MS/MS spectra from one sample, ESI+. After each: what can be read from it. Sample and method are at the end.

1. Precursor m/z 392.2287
over 30% at m/z 215.1283 [C11H19O4+] 161.0811 [C7H13O4+] 143.0705 [C7H11O3+] 115.0755 [C6H11O2+] 111.0442 [C6H7O2+].
5 to 30% at m/z 361.1872 [C17H29O8+ (CH5N lost)] 183.1019 [C10H15O3+] 129.0548 [C6H9O3+] 97.0649 [C6H9O+] 83.0494 [C5H7O+].
Assignment: Likely formula C18H30O8 ([M+NH4]+, ion C18H34NO8+). Elutes at 567 s.
Ranked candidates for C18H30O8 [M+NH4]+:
- COC(=O)CCCCC(=O)OCCCCOC(=O)CCCCC(=O)OC, p=0.27
- none of these, p=0.73

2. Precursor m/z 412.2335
over 30% at m/z 303.1591 [C18H23O4+] 285.1488 [C18H21O3+] 271.1331 257.1538 253.1226 243.1382 225.1278 [C16H17O+] 215.1435 [C15H19O+] 197.1327 [C15H17+] 183.1171 [C14H15+].
Assignment: Likely formula C21H30O7 ([M+NH4]+, ion C21H34NO7+). Elutes at 570 s.

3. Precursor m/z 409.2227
over 30% at m/z 327.1597 [C20H23O4+ (C2H10O3 lost)] 309.1490 [C20H21O3+] 299.1643 [C19H23O3+] 281.1538 [C19H21O2+] 253.1591 243.1385 [C16H19O2+] 197.1330 [C15H17+] 109.1014 [C8H13+] 107.0857 [C8H11+] 95.0856 [C7H11+].
Assignment: Likely formula C22H32O7 ([M+H]+, ion C22H33O7+). Elutes at 570 s.
Ranked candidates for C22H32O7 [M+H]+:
- CC(=O)OC1C(O)C2C(C)C3=CC(=O)OC3(O)CC2C2(C)CCCC(C)(CO)C12, p=0.15
- COC(=O)C=C1CCC2C(C(=O)C(O)C3C2(C)CCC(O)C3(C)C(=O)OC)C1C, p=0.09
- none of these, p=0.76

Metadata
Source given for the study: environmental samples
Acquired on: Q Exactive
This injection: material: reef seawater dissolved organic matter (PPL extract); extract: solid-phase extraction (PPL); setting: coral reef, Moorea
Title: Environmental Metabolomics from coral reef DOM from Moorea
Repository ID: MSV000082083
